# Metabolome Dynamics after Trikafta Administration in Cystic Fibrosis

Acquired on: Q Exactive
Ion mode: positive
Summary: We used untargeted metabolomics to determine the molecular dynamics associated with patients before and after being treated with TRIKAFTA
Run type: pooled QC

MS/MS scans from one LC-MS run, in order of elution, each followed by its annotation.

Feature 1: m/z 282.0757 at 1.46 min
++++ > 60 %:
282.076 [precursor]	238.086 [C15H12NO2+ (loss of CO2)]
+++ 25–60 %:
182.060 [C12H8NO+]	210.091 [C14H12NO+ (loss of C2O3)]	210.055 [C13H8NO2+ (loss of C3H4O2)]
++ 5–25 %:
134.096	171.105
+ ≤ 5 %:
57.070	83.085
Annotation?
Composition C16H12NO4+; not identified further. Estimated probability 0.98.

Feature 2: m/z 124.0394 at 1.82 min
++++ > 60 %:
124.039 [precursor]
+++ 25–60 %:
96.044 [C5H6NO+ (loss of CO)]
++ 5–25 %:
112.039
+ ≤ 5 %:
93.045	60.991
Identity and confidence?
Likely formula C6H5NO2 ([M+H]+, ion C6H6NO2+). Estimated probability 0.98.
Chance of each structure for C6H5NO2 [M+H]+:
- Picolinic acid, O=C(O)c1ccccn1: 0.36
- other: 0.64

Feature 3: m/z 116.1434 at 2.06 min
++++ > 60 %:
116.143 [precursor]
+++ 25–60 %:
74.096 [C4H12N+ (loss of C3H6)]
++ 5–25 %:
70.065
+ ≤ 5 %:
56.935	71.049	72.081 [C4H10N+ (loss of C3H8)]	55.934	98.096	74.060	99.043	109.040	74.023	55.054 [C4H7+ (loss of C3H11N)]	96.063	98.059	56.049	78.041	74.937	80.004	59.063	50.069
Identity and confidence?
Likely formula C7H17N ([M+H]+, ion C7H18N+). Likely class: Organonitrogen compounds. Estimated probability 0.93.
Chance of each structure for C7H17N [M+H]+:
- N,N-diethylpropan-2-amine, CCN(CC)C(C)C: 0.09
- N-methyl-N-propan-2-ylpropan-2-amine, CC(C)N(C)C(C)C: 0.08
- CCCN(CC)CC: 0.06
- methanidyl(dipropyl)azanium, [CH2-][NH+](CCC)CCC: 0.04
- other: 0.73

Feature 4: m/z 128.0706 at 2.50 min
++++ > 60 %:
82.065 [C5H8N+ (loss of CH2O2)]
+++ 25–60 %:
100.076 [C5H10NO+ (loss of CO)]	128.070 [precursor]	55.054 [C4H7+ (loss of C2H3NO2)]
++ 5–25 %:
57.070 [C4H9+ (loss of C2HNO2)]	83.049 [C5H7O+ (loss of CH3NO)]	111.044 [C6H7O2+ (loss of NH3)]	83.085	86.060 [C4H8NO+ (loss of C2H2O)]	110.060 [C6H8NO+ (loss of H2O)]	72.081 [C4H10N+ (loss of C2O2)]	55.935	91.000	95.904	62.915
What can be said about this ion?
Composition C6H10NO2+; not identified further. Estimated probability 0.98.
Chance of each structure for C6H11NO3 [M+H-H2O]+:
- adipamic acid, NC(=O)CCCCC(=O)O: 0.24
- other: 0.76

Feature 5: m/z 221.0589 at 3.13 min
++++ > 60 %:
221.058 [precursor]	186.090 [C10H10N4+•]
+++ 25–60 %:
185.082 [C10H9N4+ (loss of HCl)]	108.068 [C6H8N2+•]
++ 5–25 %:
107.060 [C6H7N2+]
+ ≤ 5 %:
169.063	159.079	143.073	79.029	160.991	121.865
Which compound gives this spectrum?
Likely formula C10H9ClN4 ([M+H]+, ion C10H10ClN4+). Estimated probability 0.96.
Chance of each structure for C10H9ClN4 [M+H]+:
- 4-N-(6-chloropyridazin-3-yl)benzene-1,4-diamine, Nc1ccc(Nc2ccc(Cl)nn2)cc1: 0.17
- 4-N-(5-chloropyrimidin-2-yl)benzene-1,4-diamine, Nc1ccc(Nc2ncc(Cl)cn2)cc1: 0.04
- Nc1ccc(Nc2nccc(Cl)n2)cc1 (in silico): 0.03
- other: 0.76

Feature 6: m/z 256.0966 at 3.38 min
++++ > 60 %:
212.107 [C14H14NO+ (loss of CO2)]	238.086 [C15H12NO2+ (loss of H2O)]
+++ 25–60 %:
256.095 [precursor]
++ 5–25 %:
184.075 [C12H10NO+ (loss of C3H4O2)]	239.149	89.060	210.091 [C14H12NO+ (loss of CH2O2)]	210.054 [C13H8NO2+ (loss of C2H6O)]	182.059 [C12H8NO+ (loss of C3H6O2)]
+ ≤ 5 %:
110.017
What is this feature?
Likely formula C15H13NO3 ([M+H]+, ion C15H14NO3+). Estimated probability 0.92.

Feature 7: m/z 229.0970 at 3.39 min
++++ > 60 %:
229.097 [precursor]	211.086 [C13H11N2O+ (loss of H2O)]
++ 5–25 %:
185.084 [C12H11NO+•]	183.055 [C11H7N2O+ (loss of C2H6O)]
+ ≤ 5 %:
72.080	53.065
What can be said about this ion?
Likely formula C13H12N2O2 ([M+H]+, ion C13H13N2O2+). Estimated probability 0.90.

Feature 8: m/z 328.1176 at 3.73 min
++++ > 60 %:
99.044 [C5H7O2+]	238.086 [C15H12NO2+ (loss of C3H6O3)]
+++ 25–60 %:
328.117 [precursor]	310.107 [C18H16NO4+ (loss of H2O)]	282.076 [C16H12NO4+ (loss of C2H6O)]	210.055 [C13H8NO2+]
++ 5–25 %:
182.060 [C12H8NO+]	210.091 [C14H12NO+]	89.060	161.080	284.127 [C17H18NO3+ (loss of CO2)]	212.106 [C14H14NO+]	222.134	115.988	55.018 [C3H3O+]	134.972	87.961
Identity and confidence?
Composition C18H18NO5+; not identified further. Estimated probability 0.93.

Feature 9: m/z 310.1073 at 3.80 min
++++ > 60 %:
310.106 [precursor]	238.086 [C15H12NO2+ (loss of C3H4O2)]
++ 5–25 %:
210.055 [C13H8NO2+]	282.076 [C16H12NO4+ (loss of C2H4)]	210.091 [C14H12NO+]	182.060 [C12H8NO+]
+ ≤ 5 %:
274.091	121.028
Annotation?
Best ion formula, uncertain: C18H16NO4+. Estimated probability 0.58.

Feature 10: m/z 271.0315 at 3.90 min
++++ > 60 %:
156.011 [C6H6NO2S+ (piece *S(=O)(=O)c1ccc(N)cc1)]	108.044 [C6H6NO+]	92.049 [C6H6N+ (piece *c1ccc(N)cc1)]
+++ 25–60 %:
271.031 [precursor]
++ 5–25 %:
65.039 [C5H5+]	116.028 [C3H6N3S+]	110.060 [C6H8NO+]	68.049 [C4H6N+]
Which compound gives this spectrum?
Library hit: sulfamethizole; C9H10N4O2S2; [M+H]+; Cc1nnc(NS(=O)(=O)c2ccc(N)cc2)s1. Belongs to Benzene and substituted derivatives.

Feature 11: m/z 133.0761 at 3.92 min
++++ > 60 %:
92.049 [C6H6N+ (loss of C2H3N)]	133.076 [precursor]	110.060
+++ 25–60 %:
87.100	65.039 [C5H5+ (loss of C3H4N2)]
++ 5–25 %:
86.096
Which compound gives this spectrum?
Composition C8H9N2+; not identified further. Estimated probability 0.99.

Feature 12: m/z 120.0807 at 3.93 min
++++ > 60 %:
120.081 [precursor]
+++ 25–60 %:
103.054 [C8H7+ (loss of NH3)]
++ 5–25 %:
92.049 [C6H6N+ (loss of C2H4)]	65.039 [C5H5+ (loss of C3H5N)]	93.070 [C7H9+ (loss of HCN)]	89.913	81.950	60.929	58.921
What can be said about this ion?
Composition C8H10N+; not identified further. Estimated probability 1.00.

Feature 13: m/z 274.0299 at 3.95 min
++++ > 60 %:
92.049 [C6H6N+]	108.044 [C6H6NO+]	156.011 [C6H6NO2S+]	158.006
+++ 25–60 %:
109.048	93.053	157.015 [C7H9S2+]	159.010 [C6H7O3S+]	274.030 [precursor]
++ 5–25 %:
65.039 [C5H5+]	110.060 [C6H8NO+]	66.042	68.049 [C4H6N+]	118.023
+ ≤ 5 %:
116.028 [C3H6N3S+]	111.063	80.049
What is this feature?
Level 4: C9H12N3O3S2+.

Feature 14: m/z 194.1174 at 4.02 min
++++ > 60 %:
194.117 [precursor]	135.044 [C8H7O2+ (loss of C3H9N)]
+++ 25–60 %:
58.065 [C3H8N+]
++ 5–25 %:
59.049 [C3H7O+]	170.973	107.049 [C7H7O+ (loss of C4H9NO)]	141.970	176.092	82.933	147.956	149.060 [C9H9O2+ (loss of C2H7N)]	91.863
+ ≤ 5 %:
86.956	58.063	106.054	52.927
Identity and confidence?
Likely formula C11H15NO2 ([M+H]+, ion C11H16NO2+). Estimated probability 0.94.
Chance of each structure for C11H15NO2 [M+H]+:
- Butyl 4-aminobenzoate, CCCCOC(=O)c1ccc(N)cc1: 0.07
- pentyl pyridine-4-carboxylate, CCCCCOC(=O)c1ccncc1: 0.05
- other: 0.88

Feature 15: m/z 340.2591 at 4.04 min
++++ > 60 %:
340.259 [precursor]	100.112 [C6H14N+]
+++ 25–60 %:
322.248 [C18H32N3O2+ (loss of H2O)]	213.195 [C12H25N2O+]
++ 5–25 %:
114.091 [C6H12NO+]	196.169 [C12H22NO+]	83.085 [C6H11+]	69.070 [C5H9+]	55.054 [C4H7+]	91.067	77.057
+ ≤ 5 %:
53.073
What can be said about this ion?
Likely formula C18H33N3O3 ([M+H]+, ion C18H34N3O3+). Estimated probability 0.89.
Chance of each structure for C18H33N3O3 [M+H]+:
- O=C1CCCCCNC(=O)CCCCC(=O)NCCCCCCN1 (in silico): 0.19
- O=C1CCCCCNC(=O)CCCCCNC(=O)CCCCCN1: 0.07
- other: 0.74

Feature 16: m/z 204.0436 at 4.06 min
++++ > 60 %:
204.043 [precursor]
++ 5–25 %:
95.060 [C5H7N2+]	122.071 [C6H8N3+ (loss of H2O3S)]	81.045 [C4H5N2+]
+ ≤ 5 %:
125.071 [C6H9N2O+ (loss of HNO2S)]	186.033 [C6H8N3O2S+ (loss of H2O)]	68.049 [C4H6N+]	124.087 [C6H10N3+ (loss of SO3)]	54.034 [C3H4N+]	67.029 [C3H3N2+]	105.044 [C6H5N2+ (loss of H5NO3S)]	107.060	78.034	107.048
Identity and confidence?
Likely formula C6H9N3O3S ([M+H]+, ion C6H10N3O3S+). Estimated probability 0.89.

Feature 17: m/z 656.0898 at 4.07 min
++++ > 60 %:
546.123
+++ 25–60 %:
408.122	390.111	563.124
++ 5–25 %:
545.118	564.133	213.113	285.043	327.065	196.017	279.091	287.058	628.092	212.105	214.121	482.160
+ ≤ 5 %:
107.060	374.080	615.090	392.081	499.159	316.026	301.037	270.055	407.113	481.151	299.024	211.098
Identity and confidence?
No annotation.

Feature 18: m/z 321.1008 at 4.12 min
++++ > 60 %:
321.101 [precursor]
+++ 25–60 %:
134.060 [C8H8NO+]	204.043 [C6H10N3O3S+]	124.087 [C6H10N3+]
++ 5–25 %:
65.039 [C5H5+]	108.044 [C6H6NO+]	93.033 [C6H5O+]	255.124 [C14H15N4O+ (loss of H2O2S)]	198.021 [C8H8NO3S+]	123.079 [C6H9N3+•]	96.068	156.011 [C6H6NO2S+]
+ ≤ 5 %:
122.071 [C6H8N3+]	213.113 [C12H13N4+]	162.066 [C8H8N3O+]	136.076 [C8H10NO+]	150.055 [C8H8NO2+]	86.979	272.340	129.922	71.096	111.935	92.049 [C6H6N+]	118.065 [C8H8N+]	141.044	51.896	95.060 [C5H7N2+]
What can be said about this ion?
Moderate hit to N4-Acetylsulfamethazine, CC(=O)Nc1ccc(S(=O)(=O)Nc2nc(C)cc(C)n2)cc1; C14H16N4O3S as [M+H]+. The formula is firmer than the structure. Belongs to Benzene and substituted derivatives.

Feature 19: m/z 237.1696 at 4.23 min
++++ > 60 %:
59.049 [C3H7O+]
+++ 25–60 %:
103.075 [C5H11O2+]
++ 5–25 %:
172.978	85.901	98.948
Identity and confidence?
Likely formula C11H24O5 ([M+H]+, ion C11H25O5+). Likely class: Organooxygen compounds. Estimated probability 0.98.

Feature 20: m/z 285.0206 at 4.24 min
++++ > 60 %:
156.011 [C6H6NO2S+ (piece *S(=O)(=O)c1ccc(N)cc1)]	108.044 [C6H6NO+]	92.049 [C6H6N+ (piece *c1ccc(N)cc1)]
++ 5–25 %:
285.020 [precursor]	65.039 [C5H5+]	110.060 [C6H8NO+]	130.017 [C4H5ClN3+ (piece *Nc1ccc(Cl)nn1)]	68.049 [C4H6N+]
What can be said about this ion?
[M+H]+ of Sulfachloropyridazine (C10H9ClN4O2S); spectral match. Nc1ccc(S(=O)(=O)Nc2ccc(Cl)nn2)cc1. Belongs to Benzenoids > Benzene and substituted derivatives.

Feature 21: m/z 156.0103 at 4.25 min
++++ > 60 %:
92.049 [C6H6N+ (piece *c1ccc(N)cc1)]	108.044 [C6H6NO+ (loss of OS)]
+++ 25–60 %:
65.039 [C5H5+ (loss of CHNO2S)]
++ 5–25 %:
110.060	68.049 [C4H6N+ (loss of C2O2S)]	80.049 [C5H6N+ (loss of CO2S)]
+ ≤ 5 %:
156.012 [precursor]	120.055
What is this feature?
[M+H-H2O]+ of C6H7NO3S: Sulfanilic acid, Nc1ccc(S(=O)(=O)O)cc1. Likely class: Benzene and substituted derivatives. Estimated probability 0.98.
Chance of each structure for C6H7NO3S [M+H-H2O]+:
- Sulfanilic acid, Nc1ccc(S(=O)(=O)O)cc1: 0.98
- other: 0.02

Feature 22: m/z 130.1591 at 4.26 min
++++ > 60 %:
130.159 [precursor]
+++ 25–60 %:
88.112 [C5H14N+ (loss of C3H6)]
++ 5–25 %:
74.096 [C4H12N+ (loss of C4H8)]	57.070 [C4H9+ (loss of C4H11N)]
+ ≤ 5 %:
74.023	84.081	67.029	86.096	96.080
Which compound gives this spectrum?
Composition C8H20N+; not identified further. Likely class: Organonitrogen compounds. Estimated probability 1.00.
